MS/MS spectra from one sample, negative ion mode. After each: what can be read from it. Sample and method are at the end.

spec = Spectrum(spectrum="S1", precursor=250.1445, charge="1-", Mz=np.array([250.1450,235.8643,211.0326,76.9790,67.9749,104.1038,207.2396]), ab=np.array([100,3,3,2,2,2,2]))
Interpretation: Not annotated. Eluted at 3.7 min.

spec = Spectrum(spectrum="S2", precursor=211.1338, charge="1-", Mz=np.array([167.1442,154.0637,211.1340,109.0658,111.0815]), ab=np.array([100,59,26,18,18]), ion=["C11H19O- (CO2 lost)","C8H10O3-•","C12H19O3- precursor","C7H9O-","C7H11O-"])
Interpretation: Likely formula C12H20O3 ([M-H]-, ion C12H19O3-). Eluted at 3.8 min.
Candidates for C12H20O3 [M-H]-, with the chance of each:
0.06 2-tert-butyl-5,5-dimethyl-4-oxohex-2-enoic acid, CC(C)(C)C(=O)C=C(C(=O)O)C(C)(C)C
0.06 3,3-bis(2-methylpropyl)oxolane-2,5-dione, CC(C)CC1(CC(C)C)CC(=O)OC1=O
0.06 3,5-ditert-butyl-5-hydroxyfuran-2-one, CC(C)(C)C1=CC(O)(C(C)(C)C)OC1=O
0.03 3,4-ditert-butyloxolane-2,5-dione, CC(C)(C)C1C(=O)OC(=O)C1C(C)(C)C
0.79 other

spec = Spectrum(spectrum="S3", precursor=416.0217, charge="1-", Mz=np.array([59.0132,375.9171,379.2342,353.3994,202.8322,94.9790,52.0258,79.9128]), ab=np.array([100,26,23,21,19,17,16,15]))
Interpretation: Unassigned. Eluted at 3.9 min.

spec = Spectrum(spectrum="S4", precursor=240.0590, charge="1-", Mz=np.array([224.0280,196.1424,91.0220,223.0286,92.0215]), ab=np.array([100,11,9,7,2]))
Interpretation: No confident match or formula. Eluted at 4.0 min.

spec = Spectrum(spectrum="S5", precursor=180.0335, charge="1-", Mz=np.array([180.0338,79.9571,116.0718,164.0291]), ab=np.array([100,90,63,3]), ion=["C5H10NO4S- precursor","","C5H10NO2- (O2S lost)",""])
Interpretation: Likely formula C5H11NO4S ([M-H]-, ion C5H10NO4S-). Eluted at 4.1 min.
Candidates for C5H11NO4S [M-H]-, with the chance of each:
0.15 CC(C)C(N)C(=O)S(=O)(=O)O (in silico)
0.06 diethylamino(oxo)methanesulfonic acid, CCN(CC)C(=O)S(=O)(=O)O
0.04 Acamprosate, CC(=O)NCCCS(=O)(=O)O
0.03 2-(propanoylamino)ethanesulfonic acid, CCC(=O)NCCS(=O)(=O)O
0.72 other

spec = Spectrum(spectrum="S6", precursor=193.0868, charge="1-", Mz=np.array([193.0871,165.0558,164.0480,121.0660,120.0581,80.9648,117.9078,156.9846]), ab=np.array([100,26,12,8,8,2,2,1]), ion=["C11H13O3- precursor","C9H9O3- (C2H4 lost)","C9H8O3-•","C8H9O- (C3H4O2 lost)","C8H8O-•","","",""])
Interpretation: Likely formula C11H14O3 ([M-H]-, ion C11H13O3-). Likely class: Benzene and substituted derivatives. Eluted at 4.2 min.

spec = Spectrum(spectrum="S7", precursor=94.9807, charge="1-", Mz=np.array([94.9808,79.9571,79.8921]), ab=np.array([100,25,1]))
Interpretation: Ion formula CH3O3S-; adduct and structure open. Possibly formed in the source. Eluted at 4.3 min.

spec = Spectrum(spectrum="S8", precursor=185.0276, charge="1-", Mz=np.array([185.0279,79.9570,121.0659]), ab=np.array([100,4,3]), ion=["C8H9O3S- precursor","","C8H9O- (O2S lost)"])
Interpretation: Likely formula C8H10O3S ([M-H]-, ion C8H9O3S-). Eluted at 4.4 min.
Candidates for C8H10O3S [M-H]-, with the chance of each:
0.38 2-ethylbenzenesulfonic acid, CCc1ccccc1S(=O)(=O)O
0.13 4-ethylphenylsulfonic acid, CCc1ccc(S(=O)(=O)O)cc1
0.49 other

spec = Spectrum(spectrum="S9", precursor=188.0386, charge="1-", Mz=np.array([188.0388,79.9570,106.9809,80.9649,80.0503]), ab=np.array([100,14,10,7,4]), ion=["C7H10NO3S- precursor","","C2H3O3S- (C5H7N lost)","HO3S-","C5H6N-"])
Interpretation: Ion formula C7H10NO3S-; adduct and structure open. Eluted at 4.4 min.

spec = Spectrum(spectrum="S10", precursor=263.0226, charge="1-", Mz=np.array([165.0558,150.0324,263.0229,79.9571,80.9650,183.0662,203.0022,235.9298]), ab=np.array([100,40,34,16,14,11,11,2]), ion=["C9H9O3- (H2O4S lost)","C8H6O3-•","C9H11O7S- precursor","","HO3S-","C9H11O4- (SO3 lost)","C7H7O5S- (C2H4O2 lost)",""])
Interpretation: Ion formula C9H11O7S-; adduct and structure open. Eluted at 4.4 min.

spec = Spectrum(spectrum="S11", precursor=207.0121, charge="1-", Mz=np.array([207.0122,143.0502,79.9571,80.9649,144.0830,145.9696,124.1398,60.8965]), ab=np.array([100,5,2,1,1,1,1,1]), ion=["C10H7O3S- precursor","C10H7O- (O2S lost)","","HO3S-","","","",""])
Interpretation: Likely formula C10H8O3S ([M-H]-, ion C10H7O3S-). Eluted at 4.5 min.
Candidates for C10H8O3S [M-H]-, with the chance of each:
0.30 2-Naphthalenesulfonic acid, O=S(=O)(O)c1ccc2ccccc2c1
0.20 1-naphthalenesulfonate, O=S(=O)(O)c1cccc2ccccc12
0.50 other

spec = Spectrum(spectrum="S12", precursor=167.0381, charge="1-", Mz=np.array([167.0384,151.0065,79.9570,108.9965,80.9649,94.9808]), ab=np.array([100,23,12,7,1,1]), ion=["C5H11O4S- precursor","C4H7O4S- (CH4 lost)","","C2H5O3S- (C3H6O lost)","",""])
Interpretation: Likely formula C5H12O4S ([M-H]-, ion C5H11O4S-). Eluted at 4.5 min.
Candidates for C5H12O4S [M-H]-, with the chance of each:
0.12 3-hydroxy-3-methylbutane-1-sulfonic acid, CC(C)(O)CCS(=O)(=O)O
0.11 3-hydroxy-3-methylbutane-2-sulfonic acid, CC(C(C)(C)O)S(=O)(=O)O
0.04 3-hydroxypentane-2-sulfonic acid, CCC(O)C(C)S(=O)(=O)O
0.73 other

spec = Spectrum(spectrum="S13", precursor=228.0699, charge="1-", Mz=np.array([228.0701,79.9571,106.9807,94.9807,80.9649,123.0578,187.9448,58.9941,110.8479,66.8916,65.9935]), ab=np.array([100,13,4,1,1,1,1,1,1,1,1]), ion=["C10H14NO3S- precursor","","C2H3O3S-","CH3O3S-","HO3S-","","","","","",""])
Interpretation: Likely formula C10H15NO3S ([M-H]-, ion C10H14NO3S-). Eluted at 4.5 min.
Candidates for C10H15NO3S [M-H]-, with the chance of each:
0.12 Cc1cccc(C)c1NCCS(=O)(=O)O (in silico)
0.06 Cc1cccc(NCCS(=O)(=O)O)c1C (in silico)
0.03 2-(2-phenylethylamino)ethanesulfonic acid, O=S(=O)(O)CCNCCc1ccccc1
0.79 other

spec = Spectrum(spectrum="S14", precursor=217.1080, charge="1-", Mz=np.array([131.0350,217.1082,137.0245,87.0450,159.0665,141.0559,85.0657]), ab=np.array([100,46,14,11,9,7,3]), ion=["C5H7O4- (C5H10O lost)","C10H17O5- precursor","C7H5O3- (C3H12O2 lost)","C4H7O2-","C7H11O4- (C3H6O lost)","C7H9O3- (C3H8O2 lost)",""])
Interpretation: Likely formula C10H18O5 ([M-H]-, ion C10H17O5-). Eluted at 4.5 min.

spec = Spectrum(spectrum="S15", precursor=307.0974, charge="1-", Mz=np.array([161.0245,250.0636,307.0977,57.0340,223.0766]), ab=np.array([100,59,57,14,3]), ion=["C9H5O3-","C16H10O3-•","C19H15O4- precursor","C3H5O-",""])
Interpretation: Likely formula C19H16O4 ([M-H]-, ion C19H15O4-). Likely class: Coumarins and derivatives. Eluted at 4.8 min.

spec = Spectrum(spectrum="S16", precursor=127.1128, charge="1-", Mz=np.array([127.1130,69.0342,125.0970,83.0499,111.0814,88.8697,79.0668,86.8785,60.0711,79.0435]), ab=np.array([100,16,6,5,5,3,3,3,3,3]), ion=["C8H15O- precursor","C4H5O- (C4H10 lost)","","C5H7O- (C3H8 lost)","C7H11O- (CH4 lost)","","","","",""])
Interpretation: Likely formula C8H16O ([M-H]-, ion C8H15O-). Eluted at 5.0 min.
Candidates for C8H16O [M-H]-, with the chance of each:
0.06 3,5-dimethylhex-1-en-1-ol, CC(C)CC(C)C=CO
0.06 oct-2-en-2-ol, CCCCCC=C(C)O
0.06 3,5-dimethylhex-2-en-2-ol, CC(O)=C(C)CC(C)C
0.05 CC(O)=CCCC(C)C (in silico)
0.77 other

spec = Spectrum(spectrum="S17", precursor=174.0560, charge="1-", Mz=np.array([174.0560,130.0661,146.0614,123.8606,111.1136,59.0168]), ab=np.array([100,48,12,9,8,7]), ion=["C10H8NO2- precursor","C9H8N- (CO2 lost)","C9H8NO- (CO lost)","","",""])
Interpretation: Likely formula C10H9NO2 ([M-H]-, ion C10H8NO2-). Eluted at 5.1 min.
Candidates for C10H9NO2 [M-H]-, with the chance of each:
0.33 7-hydroxy-4-methyl-1H-quinolin-2-one, Cc1cc(=O)[nH]c2cc(O)ccc12
0.06 Indole-3-acetic acid, O=C(O)Cc1c[nH]c2ccccc12
0.06 4-Hydroxy-1-methyl-2-quinolone, Cn1c(=O)cc(O)c2ccccc21
0.55 other

spec = Spectrum(spectrum="S18", precursor=199.1704, charge="1-", Mz=np.array([199.1704,155.1079,111.0816,155.1442,137.0973,57.0340,59.0133,73.0291,83.9911,184.0018,139.1129,97.0658,181.1235,125.0972,85.0657,155.0715,71.0498,79.9571,96.9600,83.0500,155.0364,85.0293,69.0341,127.0765,101.0608,127.1128,153.1286,181.0873]), ab=np.array([100,61,15,13,12,7,7,7,5,5,5,5,5,4,4,4,4,4,4,3,3,3,2,2,2,2,2,2]), ion=["C12H23O2- precursor","C9H15O2- (C3H8 lost)","C7H11O- (C5H12O lost)","C10H19O- (C2H4O lost)","C9H13O- (C3H10O lost)","C3H5O-","C2H3O2-","C3H5O2-","","","C9H15O- (C3H8O lost)","C6H9O-","","C8H13O- (C4H10O lost)","C5H9O-","","C4H7O-","","","C5H7O-","","C4H5O2-","","","","","",""])
Interpretation: Likely formula C12H24O2 ([M-H]-, ion C12H23O2-). Eluted at 5.2 min.

spec = Spectrum(spectrum="S19", precursor=129.0557, charge="1-", Mz=np.array([129.0558,85.0657,111.0451,57.0340,86.9957,75.9928,66.9428]), ab=np.array([100,8,6,1,1,1,1]), ion=["C6H9O3- precursor","C5H9O- (CO2 lost)","C6H7O2- (H2O lost)","C3H5O- (C3H4O2 lost)","","",""])
Interpretation: Ion formula C6H9O3-; adduct and structure open. Eluted at 5.2 min.

spec = Spectrum(spectrum="S20", precursor=192.0489, charge="1-", Mz=np.array([74.0066,71.9910]), ab=np.array([100,5]), ion=["C2H4NS-","C2H2NS-"])
Interpretation: Likely formula C10H11NOS ([M-H]-, ion C10H10NOS-). Likely class: Benzene and substituted derivatives. Eluted at 5.2 min.
Candidates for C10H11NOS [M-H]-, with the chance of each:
0.20 N-ethanethioyl-2-phenylacetamide, CC(=S)NC(=O)Cc1ccccc1
0.10 O=C(Cc1ccccc1)NC=CS (in silico)
0.70 other

spec = Spectrum(spectrum="S21", precursor=277.1443, charge="1-", Mz=np.array([134.0374,127.1129,121.0296,147.0089,135.0453,107.0502,277.1444,129.1285,146.0822]), ab=np.array([100,46,31,15,5,5,4,3,2]), ion=["C8H6O2-•","C8H15O-","C7H5O2-","","C8H7O2-","C7H7O-","C16H21O4- precursor","C8H17O-",""])
Interpretation: Level 2: MEHP | C16H22O4 | [M-H]- | CCCCC(CC)COC(=O)c1ccccc1C(=O)O Alternative with the same formula: Dibutyl phthalate (CCCCOC(=O)c1ccccc1C(=O)OCCCC). Eluted at 5.2 min.

spec = Spectrum(spectrum="S22", precursor=157.1235, charge="1-", Mz=np.array([157.1235,59.0132,113.0608,139.0765,113.0971]), ab=np.array([100,1,1,1,1]), ion=["C9H17O2- precursor","C2H3O2- (C7H14 lost)","C6H9O2- (C3H8 lost)","","C7H13O- (C2H4O lost)"])
Interpretation: Likely formula C9H18O2 ([M-H]-, ion C9H17O2-). Eluted at 5.3 min.

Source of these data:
Organism or sample type: Mus musculus
Mass spectrometer: Thermo Exactive Plus Orbitrap
Preparation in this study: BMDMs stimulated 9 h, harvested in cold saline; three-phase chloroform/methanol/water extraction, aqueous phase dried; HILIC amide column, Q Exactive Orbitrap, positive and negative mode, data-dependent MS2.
This injection: time: 9 h; method: HILIC, negative mode; treatment: cystine starvation; material: bone marrow-derived macrophages; genotype: wild type
Title: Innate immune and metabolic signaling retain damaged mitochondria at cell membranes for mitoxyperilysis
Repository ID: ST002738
